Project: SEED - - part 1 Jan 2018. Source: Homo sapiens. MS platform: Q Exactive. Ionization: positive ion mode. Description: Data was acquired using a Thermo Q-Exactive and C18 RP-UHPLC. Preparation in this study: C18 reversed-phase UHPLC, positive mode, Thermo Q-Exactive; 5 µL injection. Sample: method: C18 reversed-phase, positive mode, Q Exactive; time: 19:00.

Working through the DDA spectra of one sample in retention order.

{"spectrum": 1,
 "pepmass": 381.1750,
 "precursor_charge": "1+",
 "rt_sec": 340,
 "peak_list": [[75.0443, 144, "C3H7O2+"], [81.0336, 84, "C5H5O+"], [85.0285, 176, "C4H5O2+"], [95.0491, 290, "C6H7O+"], [99.0440, 377, "C5H7O2+"], [125.0596, 158, "C7H9O2+"], [127.0752, 107, "C7H11O2+"], [141.0547, 139, "C7H9O3+"], [155.0703, 1000, "C8H11O3+"], [173.0808, 77, "C8H13O4+"]]}
The ion is C16H29O10+. (p = 0.98).
Structure candidates for C16H30O11 [M+H-H2O]+, most likely first: 0.30 COCC1OC(OC2C(COC)OC(O)C(OC)C2O)C(OC)C(O)C1O | 0.12 COCC1OC(OC2C(COC)OC(O)C(O)C2OC)C(O)C(OC)C1O | 0.58 something else

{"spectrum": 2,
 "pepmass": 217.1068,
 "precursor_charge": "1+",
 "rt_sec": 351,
 "peak_list": [[59.0495, 1000, "C3H7O+"], [81.0335, 247, "C5H5O+"], [109.0286, 256, "C6H5O2+"], [113.0596, 147, "C6H9O2+"], [128.9508, 59], [141.0544, 431, "C7H9O3+ (loss of C3H8O2)"], [159.0649, 56, "C7H11O4+ (loss of C3H6O)"], [176.9720, 238], [194.9826, 119], [217.1052, 225, "C10H17O5+ (precursor)"]]}
The ion is C10H17O5+. (p = 0.93)

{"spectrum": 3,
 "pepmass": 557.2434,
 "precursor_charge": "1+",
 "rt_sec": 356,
 "peak_list": [[59.0497, 89, "C3H7O+"], [85.0287, 106, "C4H5O2+"], [87.0441, 285, "C4H7O2+"], [95.0493, 170, "C6H7O+"], [99.0440, 315, "C5H7O2+"], [125.0597, 102, "C7H9O2+"], [141.0545, 202, "C7H9O3+"], [155.0702, 1000, "C8H11O3+"], [173.0801, 55, "C8H13O4+"], [451.6816, 50]]}
C23H41O15+; most likely C23H40O15 as [M+H]+. No structure assigned. (p = 0.74)

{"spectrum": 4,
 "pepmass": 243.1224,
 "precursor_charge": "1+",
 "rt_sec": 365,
 "peak_list": [[59.0496, 1000, "C3H7O+"], [81.0337, 55, "C5H5O+"], [92.9896, 42], [103.0752, 250, "C5H11O2+"], [109.0285, 310, "C6H5O2+"], [131.9739, 42], [141.0546, 194, "C7H9O3+"], [177.9796, 38], [185.0809, 375, "C9H13O4+ (loss of C3H6O)"], [243.1223, 989, "C12H19O5+ (precursor)"]]}
The ion is C12H19O5+. (p = 0.99)

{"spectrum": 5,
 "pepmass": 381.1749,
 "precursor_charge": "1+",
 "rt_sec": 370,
 "peak_list": [[75.0442, 67, "C3H7O2+"], [81.0335, 110, "C5H5O+"], [85.0283, 152, "C4H5O2+"], [95.0490, 270, "C6H7O+"], [99.0440, 419, "C5H7O2+"], [125.0592, 221, "C7H9O2+"], [127.0752, 175, "C7H11O2+"], [141.0544, 171, "C7H9O3+"], [155.0702, 1000, "C8H11O3+"], [159.0651, 74, "C7H11O4+"]]}
The ion is C16H29O10+. (p = 0.98).
Structure candidates for C16H30O11 [M+H-H2O]+, most likely first: 0.30 COCC1OC(OC2C(COC)OC(O)C(OC)C2O)C(OC)C(O)C1O | 0.12 COCC1OC(OC2C(COC)OC(O)C(O)C2OC)C(O)C(OC)C1O | 0.58 something else

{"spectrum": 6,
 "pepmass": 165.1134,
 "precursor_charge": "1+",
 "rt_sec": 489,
 "peak_list": [[59.0608, 142, "C2H7N2+"], [83.0604, 405, "C4H7N2+ (loss of C4H6N2)"], [107.0604, 220, "C6H7N2+ (loss of C2H6N2)"], [115.9642, 290], [116.9718, 137], [124.0869, 1000, "C6H10N3+ (loss of C2H3N)"], [125.0822, 241, "C5H9N4+ (loss of C3H4)"], [142.9667, 349], [148.0869, 416, "C8H10N3+ (loss of NH3)"], [165.1136, 461, "C8H13N4+ (precursor)"]]}
The ion is C8H13N4+. (p = 1.00)

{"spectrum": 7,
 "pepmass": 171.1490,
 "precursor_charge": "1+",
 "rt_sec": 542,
 "peak_list": [[55.0548, 62, "C4H7+"], [60.0448, 22], [70.0654, 21], [72.0446, 573, "C3H6NO+ (loss of C6H13N)"], [83.0856, 165, "C6H11+ (loss of C3H8N2O)"], [89.0709, 875, "C3H9N2O+ (loss of C6H10)"], [91.9280, 36], [112.0760, 23], [130.0608, 67], [171.1491, 1000, "C9H19N2O+ (precursor)"]]}
C9H19N2O+; most likely C9H18N2O as [M+H]+. No structure assigned. (p = 0.90).
Structure candidates for C9H18N2O [M+H]+, most likely first: 0.28 3-Cyclohexyl-1,1-dimethylurea, CN(C)C(=O)NC1CCCCC1 | 0.72 something else

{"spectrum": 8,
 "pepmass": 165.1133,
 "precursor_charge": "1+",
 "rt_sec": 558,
 "peak_list": [[59.0608, 105, "C2H7N2+"], [83.0605, 550, "C4H7N2+ (loss of C4H6N2)"], [107.0604, 179, "C6H7N2+ (loss of C2H6N2)"], [123.0914, 80, "C7H11N2+ (loss of CH2N2)"], [124.0869, 1000, "C6H10N3+ (loss of C2H3N)"], [125.0709, 71], [125.0819, 240, "C5H9N4+ (loss of C3H4)"], [148.0868, 485, "C8H10N3+ (loss of NH3)"], [149.0820, 56, "C7H9N4+ (loss of CH4)"], [165.1134, 604, "C8H13N4+ (precursor)"]]}
The ion is C8H13N4+. (p = 1.00)

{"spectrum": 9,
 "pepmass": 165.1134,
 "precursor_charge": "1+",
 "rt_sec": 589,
 "peak_list": [[81.0448, 25], [83.0603, 164, "C4H7N2+ (loss of C4H6N2)"], [95.0604, 32], [107.0603, 74, "C6H7N2+ (loss of C2H6N2)"], [122.0712, 1000, "C6H8N3+ (loss of C2H5N)"], [124.0869, 740, "C6H10N3+ (loss of C2H3N)"], [125.0822, 52, "C5H9N4+ (loss of C3H4)"], [138.1028, 32], [148.0868, 142, "C8H10N3+ (loss of NH3)"], [165.1138, 213, "C8H13N4+ (precursor)"]]}
The ion is C8H13N4+. (p = 1.00)

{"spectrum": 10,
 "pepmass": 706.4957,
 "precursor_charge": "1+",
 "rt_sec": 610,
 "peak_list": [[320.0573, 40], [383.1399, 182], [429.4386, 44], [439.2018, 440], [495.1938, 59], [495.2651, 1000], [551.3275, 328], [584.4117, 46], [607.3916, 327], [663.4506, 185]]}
Unknown.

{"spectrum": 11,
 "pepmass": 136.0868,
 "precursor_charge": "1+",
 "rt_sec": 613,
 "peak_list": [[68.0498, 168, "C4H6N+ (loss of C3H4N2)"], [91.0542, 53], [93.0446, 308, "C5H5N2+ (loss of C2H5N)"], [94.0527, 198, "C5H6N2+•"], [95.0604, 458, "C5H7N2+ (loss of C2H3N)"], [96.0682, 579], [108.0683, 170, "C6H8N2+•"], [109.0760, 432, "C6H9N2+ (loss of HCN)"], [134.0712, 312], [136.0868, 1000, "C7H10N3+ (precursor)"]]}
The ion is C7H10N3+. (p = 1.00)

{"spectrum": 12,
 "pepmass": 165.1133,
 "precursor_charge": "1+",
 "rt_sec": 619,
 "peak_list": [[83.0604, 258, "C4H7N2+ (loss of C4H6N2)"], [107.0597, 26], [122.0711, 1000, "C6H8N3+ (loss of C2H5N)"], [123.0916, 45, "C7H11N2+ (loss of CH2N2)"], [124.0869, 848, "C6H10N3+ (loss of C2H3N)"], [125.0714, 36], [125.0820, 61, "C5H9N4+ (loss of C3H4)"], [138.1031, 48, "C7H12N3+ (loss of HCN)"], [148.0869, 209, "C8H10N3+ (loss of NH3)"], [165.1137, 399, "C8H13N4+ (precursor)"]]}
The ion is C8H13N4+. (p = 1.00)

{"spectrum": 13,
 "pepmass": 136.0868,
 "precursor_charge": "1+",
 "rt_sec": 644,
 "peak_list": [[54.0343, 72, "C3H4N+ (loss of C4H6N2)"], [68.0498, 189, "C4H6N+ (loss of C3H4N2)"], [93.0445, 366, "C5H5N2+ (loss of C2H5N)"], [94.0524, 198, "C5H6N2+•"], [95.0603, 543, "C5H7N2+ (loss of C2H3N)"], [96.0682, 381], [108.0680, 144, "C6H8N2+•"], [109.0762, 348, "C6H9N2+ (loss of HCN)"], [134.0709, 248], [136.0870, 1000, "C7H10N3+ (precursor)"]]}
The ion is C7H10N3+. (p = 1.00)

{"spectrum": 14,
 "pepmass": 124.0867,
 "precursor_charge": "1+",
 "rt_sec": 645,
 "peak_list": [[54.0343, 42, "C3H4N+ (loss of C3H6N2)"], [56.0499, 16, "C3H6N+ (loss of C3H4N2)"], [68.0498, 15, "C4H6N+ (loss of C2H4N2)"], [81.0448, 250, "C4H5N2+ (loss of C2H5N)"], [82.0526, 146], [83.0604, 148, "C4H7N2+ (loss of C2H3N)"], [95.0603, 14, "C5H7N2+ (loss of CH3N)"], [96.0683, 13], [107.0602, 16, "C6H7N2+ (loss of NH3)"], [124.0869, 1000, "C6H10N3+ (precursor)"]]}
The ion is C6H10N3+. (p = 1.00)

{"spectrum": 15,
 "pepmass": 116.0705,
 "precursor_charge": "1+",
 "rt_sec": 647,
 "peak_list": [[50.9321, 32], [56.0500, 241, "C3H6N+ (loss of C2H4O2)"], [59.0609, 85], [60.0447, 35], [70.0654, 1000, "C4H8N+ pyrrolinium (proline/pyrrolidine immonium)"], [71.0688, 29], [73.0762, 377], [74.0603, 33], [74.0968, 42], [116.0703, 315, "C5H10NO2+ (precursor)"]]}
C5H9NO2, seen as [M+H]+; assigned to Proline, O=C(O)C1CCCN1. Likely class: Carboxylic acids and derivatives. (p = 0.92).
Structure candidates for C5H9NO2 [M+H]+, most likely first: 0.92 Proline, O=C(O)C1CCCN1 | 0.08 something else

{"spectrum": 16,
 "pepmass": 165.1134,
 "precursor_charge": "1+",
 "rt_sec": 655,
 "peak_list": [[81.0450, 43, "C4H5N2+ (loss of C4H8N2)"], [83.0604, 87, "C4H7N2+ (loss of C4H6N2)"], [95.0604, 40], [107.0602, 29], [122.0712, 1000, "C6H8N3+ (loss of C2H5N)"], [123.0748, 28], [124.0869, 389, "C6H10N3+ (loss of C2H3N)"], [138.1026, 53, "C7H12N3+ (loss of HCN)"], [148.0869, 49, "C8H10N3+ (loss of NH3)"], [165.1136, 135, "C8H13N4+ (precursor)"]]}
The ion is C8H13N4+. (p = 1.00)

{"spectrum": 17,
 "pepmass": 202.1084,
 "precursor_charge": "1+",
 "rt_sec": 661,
 "peak_list": [[79.0293, 32], [93.0447, 30], [120.0558, 132, "C6H6N3+ (loss of C4H6N2)"], [161.0822, 1000, "C8H9N4+ (loss of C2H3N)"], [179.0928, 76], [202.1091, 130, "C10H12N5+ (precursor)"]]}
The ion is C10H12N5+. (p = 0.99)

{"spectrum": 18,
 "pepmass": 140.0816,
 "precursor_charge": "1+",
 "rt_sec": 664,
 "peak_list": [[57.0453, 81, "C2H5N2+ (loss of C4H5NO)"], [58.0292, 111, "C2H4NO+ (loss of C4H6N2)"], [71.0607, 45, "C3H7N2+ (loss of C3H3NO)"], [95.0603, 76, "C5H7N2+ (loss of CH3NO)"], [97.0636, 44], [98.0712, 1000, "C4H8N3+ (loss of C2H2O)"], [99.0553, 317, "C4H7N2O+ (loss of C2H3N)"], [116.9720, 174], [122.0712, 728, "C6H8N3+ (loss of H2O)"], [140.0815, 642, "C6H10N3O+ (precursor)"]]}
The ion is C6H10N3O+. Likely class: Organonitrogen compounds. (p = 1.00)

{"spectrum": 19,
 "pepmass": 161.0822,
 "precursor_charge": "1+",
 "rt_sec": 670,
 "peak_list": [[68.0498, 142, "C4H6N+ (loss of C4H3N3)"], [79.0292, 328, "C4H3N2+ (loss of C4H6N2)"], [80.0370, 513, "C4H4N2+•"], [93.0448, 201, "C5H5N2+ (loss of C3H4N2)"], [120.0557, 1000, "C6H6N3+ (loss of C2H3N)"], [121.0636, 553, "C6H7N3+•"], [133.0637, 109, "C7H7N3+•"], [134.0711, 102, "C7H8N3+ (loss of HCN)"], [138.0665, 206], [161.0821, 629, "C8H9N4+ (precursor)"]]}
The ion is C8H9N4+. (p = 1.00)

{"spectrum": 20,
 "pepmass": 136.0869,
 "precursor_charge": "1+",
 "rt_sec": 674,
 "peak_list": [[54.0344, 122, "C3H4N+ (loss of C4H6N2)"], [68.0498, 165, "C4H6N+ (loss of C3H4N2)"], [93.0447, 322, "C5H5N2+ (loss of C2H5N)"], [94.0525, 160, "C5H6N2+•"], [95.0604, 617, "C5H7N2+ (loss of C2H3N)"], [96.0682, 485], [108.0683, 169, "C6H8N2+•"], [109.0761, 394, "C6H9N2+ (loss of HCN)"], [134.0712, 330], [136.0870, 1000, "C7H10N3+ (precursor)"]]}
The ion is C7H10N3+. (p = 1.00)

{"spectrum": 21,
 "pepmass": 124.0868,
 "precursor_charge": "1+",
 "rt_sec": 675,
 "peak_list": [[54.0343, 66, "C3H4N+ (loss of C3H6N2)"], [56.0499, 24, "C3H6N+ (loss of C3H4N2)"], [68.0498, 18, "C4H6N+ (loss of C2H4N2)"], [81.0449, 355, "C4H5N2+ (loss of C2H5N)"], [82.0527, 194], [83.0604, 172, "C4H7N2+ (loss of C2H3N)"], [95.0604, 21, "C5H7N2+ (loss of CH3N)"], [96.0682, 20], [107.0605, 15, "C6H7N2+ (loss of NH3)"], [124.0869, 1000, "C6H10N3+ (precursor)"]]}
The ion is C6H10N3+. (p = 1.00)

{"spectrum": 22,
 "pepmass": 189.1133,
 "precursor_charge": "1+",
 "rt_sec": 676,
 "peak_list": [[66.0342, 102, "C4H4N+"], [67.0293, 58, "C3H3N2+"], [79.9221, 21], [106.0526, 49], [107.0604, 1000, "C6H7N2+ (loss of C4H6N2)"], [147.0671, 83, "C7H7N4+ (loss of C3H6)"], [147.0789, 92], [148.0869, 742, "C8H10N3+ (loss of C2H3N)"], [149.0822, 127, "C7H9N4+ (loss of C3H4)"], [189.1130, 277, "C10H13N4+ (precursor)"]]}
The ion is C10H13N4+. (p = 0.99)

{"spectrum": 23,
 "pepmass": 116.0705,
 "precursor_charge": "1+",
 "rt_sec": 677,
 "peak_list": [[56.0500, 283, "C3H6N+ (loss of C2H4O2)"], [59.0608, 173], [60.0447, 122, "C2H6NO+ (loss of C3H4O)"], [70.0654, 1000, "C4H8N+ pyrrolinium (proline/pyrrolidine immonium)"], [71.0687, 42], [73.0762, 405], [74.0601, 61, "C3H8NO+ (loss of C2H2O)"], [75.0106, 58], [85.0396, 36], [116.0707, 291, "C5H10NO2+ (precursor)"]]}
C5H9NO2, seen as [M+H]+; assigned to Proline, O=C(O)C1CCCN1. Likely class: Carboxylic acids and derivatives. (p = 0.92).
Structure candidates for C5H9NO2 [M+H]+, most likely first: 0.92 Proline, O=C(O)C1CCCN1 | 0.08 something else

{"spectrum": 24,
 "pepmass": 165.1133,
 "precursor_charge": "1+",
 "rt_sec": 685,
 "peak_list": [[81.0447, 41, "C4H5N2+ (loss of C4H8N2)"], [83.0604, 72, "C4H7N2+ (loss of C4H6N2)"], [95.0605, 49, "C5H7N2+ (loss of C3H6N2)"], [107.0604, 23], [122.0712, 1000, "C6H8N3+ (loss of C2H5N)"], [123.0738, 39], [124.0869, 337, "C6H10N3+ (loss of C2H3N)"], [138.1023, 57, "C7H12N3+ (loss of HCN)"], [148.0865, 44, "C8H10N3+ (loss of NH3)"], [165.1138, 118, "C8H13N4+ (precursor)"]]}
The ion is C8H13N4+. (p = 1.00)

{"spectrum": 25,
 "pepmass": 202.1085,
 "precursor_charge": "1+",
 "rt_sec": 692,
 "peak_list": [[79.0292, 23], [93.0446, 22], [120.0556, 108, "C6H6N3+ (loss of C4H6N2)"], [161.0822, 1000, "C8H9N4+ (loss of C2H3N)"], [162.0865, 29], [179.0925, 90], [202.1085, 135, "C10H12N5+ (precursor)"]]}
The ion is C10H12N5+. (p = 0.99)

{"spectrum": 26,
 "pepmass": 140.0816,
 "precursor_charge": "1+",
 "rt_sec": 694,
 "peak_list": [[57.0451, 39], [58.0292, 168, "C2H4NO+ (loss of C4H6N2)"], [95.0603, 96, "C5H7N2+ (loss of CH3NO)"], [97.0635, 28], [98.0712, 1000, "C4H8N3+ (loss of C2H2O)"], [99.0552, 309, "C4H7N2O+ (loss of C2H3N)"], [99.0919, 75], [116.9716, 170], [122.0711, 643, "C6H8N3+ (loss of H2O)"], [140.0817, 580, "C6H10N3O+ (precursor)"]]}
The ion is C6H10N3O+. Likely class: Organonitrogen compounds. (p = 1.00)

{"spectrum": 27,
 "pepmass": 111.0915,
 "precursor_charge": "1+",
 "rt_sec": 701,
 "peak_list": [[68.0498, 23, "C4H6N+ (loss of C2H5N)"], [69.0450, 59, "C3H5N2+ (loss of C3H6)"], [70.0654, 174, "C4H8N+ (loss of C2H3N)"], [83.0603, 12, "C4H7N2+ (loss of C2H4)"], [88.0045, 38], [89.0020, 22], [96.0683, 8], [97.0097, 62], [98.0072, 12], [111.0917, 1000, "C6H11N2+ (precursor)"]]}
The ion is C6H11N2+. (p = 1.00)

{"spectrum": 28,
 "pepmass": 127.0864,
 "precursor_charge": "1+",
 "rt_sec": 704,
 "peak_list": [[58.0656, 214, "C3H8N+ (loss of C3H3NO)"], [59.0608, 744, "C2H7N2+ (loss of C4H4O)"], [60.0448, 60, "C2H6NO+ (loss of C4H5N)"], [68.0498, 136, "C4H6N+ (loss of C2H5NO)"], [69.0338, 280, "C4H5O+ (loss of C2H6N2)"], [85.0397, 60, "C3H5N2O+ (loss of C3H6)"], [85.0761, 887, "C4H9N2+ (loss of C2H2O)"], [86.0601, 117, "C4H8NO+ (loss of C2H3N)"], [99.0917, 137, "C5H11N2+ (loss of CO)"], [127.0866, 1000, "C6H11N2O+ (precursor)"]]}
The ion is C6H11N2O+. (p = 1.00)

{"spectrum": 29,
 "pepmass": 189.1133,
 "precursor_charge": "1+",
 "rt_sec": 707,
 "peak_list": [[107.0602, 39, "C6H7N2+ (loss of C4H6N2)"], [108.0555, 30, "C5H6N3+ (loss of C5H7N)"], [123.9643, 33], [147.0917, 30, "C9H11N2+ (loss of CH2N2)"], [148.0867, 137, "C8H10N3+ (loss of C2H3N)"], [149.0707, 29], [149.0822, 32, "C7H9N4+ (loss of C3H4)"], [172.0868, 137, "C10H10N3+ (loss of NH3)"], [173.0825, 36, "C9H9N4+ (loss of CH4)"], [189.1138, 1000, "C10H13N4+ (precursor)"]]}
The ion is C10H13N4+. (p = 1.00)
